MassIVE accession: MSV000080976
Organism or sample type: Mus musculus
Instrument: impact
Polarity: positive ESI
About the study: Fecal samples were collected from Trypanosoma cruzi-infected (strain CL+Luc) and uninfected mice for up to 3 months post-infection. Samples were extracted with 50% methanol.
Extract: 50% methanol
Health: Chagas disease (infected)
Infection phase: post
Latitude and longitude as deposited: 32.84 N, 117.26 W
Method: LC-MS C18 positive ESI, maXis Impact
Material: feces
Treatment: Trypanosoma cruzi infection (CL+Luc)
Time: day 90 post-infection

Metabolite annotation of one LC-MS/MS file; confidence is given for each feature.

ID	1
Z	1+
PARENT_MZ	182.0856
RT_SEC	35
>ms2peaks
148.0429 (6) C5H10NO2S+ (loss of CH6O)
147.0478 (5) C6H11O2S+ (loss of H2O + NH3)
137.0816 (4)
136.0796 (72) C5H14NOS+ (loss of CH2O2)
135.0955 (6)
123.0479 (42) C4H11O2S+ (loss of C2H5NO)
120.0589 (5)
119.0527 (64) C5H11OS+ (loss of CH5NO2)
118.0699 (8) C5H12NS+ (loss of CH2O2 + H2O)
113.9674 (4)
109.0674 (4)
107.0532 (21) C4H11OS+ (loss of C2H5NO2)
105.0493 (16)
103.0589 (4) C5H11S+ (loss of CH5NO3)
97.9723 (5)
95.0536 (44)
92.0611 (6)
91.0589 (100) C4H11S+ (loss of C2H5NO3)
77.0437 (6) C3H9S+
Ion C6H16NO3S+; neutral C6H15NO3S, RDBE 0; structure open.

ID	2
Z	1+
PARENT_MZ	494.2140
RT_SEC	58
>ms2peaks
494.2121 (100) C25H26F2N7O2+ precursor
492.2517 (5)
491.2508 (6)
476.2021 (4) C25H24F2N7O+ (loss of H2O)
466.2153 (6) C24H26F2N7O+ (loss of CO)
422.1984 (7) C23H25FN5O2+ (loss of C2HFN2)
404.1794 (4)
377.1646 (4)
353.1716 (6)
287.2041 (3)
282.0949 (4)
232.0887 (5)
231.0812 (17)
200.1126 (5)
199.1116 (28)
166.0905 (4)
159.0306 (13)
155.0855 (4)
138.0591 (4)
137.0482 (6)
127.0922 (5) C8H12F+
120.0866 (4)
C25H26F2N7O2+ fits the precursor and fragments; [M+H]+ of C25H25F2N7O2. Structure not assigned.

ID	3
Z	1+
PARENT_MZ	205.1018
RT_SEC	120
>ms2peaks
188.0742 (18) C8H14NO2S+ (loss of NH3)
184.9741 (4)
174.9872 (9)
170.0633 (20) C8H12NOS+ (loss of H2O + NH3)
159.0950 (12) C7H15N2S+ (loss of CH2O2)
156.9784 (6)
147.0666 (7)
146.0638 (100) C6H12NOS+ (loss of C2H5NO)
145.0834 (5)
144.0849 (41) C7H14NS+ (loss of CH3NO2)
143.0761 (51)
142.0683 (21) C7H12NS+ (loss of CH5NO2)
132.0846 (30) C6H14NS+ (loss of C2H3NO2)
130.0687 (22) C6H12NS+ (loss of C2H5NO2)
119.0719 (6)
118.0688 (93) C5H12NS+ (loss of C3H5NO2)
117.0632 (13)
116.0581 (5)
115.0580 (15) C6H11S+ (loss of C2H6N2O2)
91.0571 (10) C4H11S+
Formula C8H16N2O2S ([M+H]+), rings plus double bonds: 2. No structure assigned.

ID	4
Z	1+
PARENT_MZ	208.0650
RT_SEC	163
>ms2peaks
163.0618 (7)
162.0586 (100) C6H12NO2S+ (loss of CH2O2)
148.0433 (5) C5H10NO2S+ (loss of C2H4O2)
144.0483 (26) C6H10NOS+ (loss of CH2O2 + H2O)
134.0638 (17) C5H12NOS+ (loss of C2H2O3)
116.0536 (14) C5H10NS+ (loss of C2H4O4)
Composition C7H14NO4S+; not identified further. Likely class: Carboxylic acids and derivatives.

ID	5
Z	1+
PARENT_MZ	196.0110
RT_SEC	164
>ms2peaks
196.0099 (67) C5H10NO3S2+ precursor
179.0018 (5)
177.9991 (25) C5H8NO2S2+ (loss of H2O)
174.9872 (7)
168.0145 (9) C4H10NO2S2+ (loss of CO)
151.0077 (6)
150.0043 (100) C4H8NOS2+ (loss of CH2O2)
135.0484 (7)
134.1004 (4)
122.9934 (33) C3H7OS2+ (loss of C2H3NO2)
122.0099 (41) C3H8NS2+ (loss of C2H2O3)
107.0538 (11)
106.0335 (15) C3H8NOS+ (loss of C2H2O2S)
94.9990 (11) C2H7S2+
Best formula C5H9NO3S2 as [M+H]+; not identified further.

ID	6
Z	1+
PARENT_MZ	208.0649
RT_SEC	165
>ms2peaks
163.0618 (6)
162.0586 (100) C6H12NO2S+ (loss of CH2O2)
148.0428 (8) C5H10NO2S+ (loss of C2H4O2)
144.0482 (28) C6H10NOS+ (loss of CH2O2 + H2O)
134.0639 (18) C5H12NOS+ (loss of C2H2O3)
116.0535 (14) C5H10NS+ (loss of C2H4O4)
Composition C7H14NO4S+; not identified further. Likely class: Carboxylic acids and derivatives.

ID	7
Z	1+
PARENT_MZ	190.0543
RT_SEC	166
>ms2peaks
163.0635 (5)
162.0587 (100) C6H12NO2S+ (loss of CO)
148.0426 (13) C5H10NO2S+ (loss of C2H2O)
144.0480 (64) C6H10NOS+ (loss of CH2O2)
134.0633 (34) C5H12NOS+ (loss of C2O2)
116.0538 (51) C5H10NS+ (loss of C2H2O3)
107.0528 (6) C4H11OS+ (loss of C3HNO2)
106.0696 (5) C4H12NS+ (loss of C3O3)
92.0537 (7) C3H10NS+ (loss of C4H2O3)
89.0435 (6) C4H9S+
Likely formula C7H11NO3S ([M+H]+, ion C7H12NO3S+). Likely class: Carboxylic acids and derivatives.
Chance of each structure for C7H11NO3S [M+H]+: CC(NC1CCSC1=O)C(=O)O (0.13) | other (0.87)

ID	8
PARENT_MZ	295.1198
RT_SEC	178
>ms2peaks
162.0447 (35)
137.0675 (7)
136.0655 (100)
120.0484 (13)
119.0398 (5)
Not annotated.
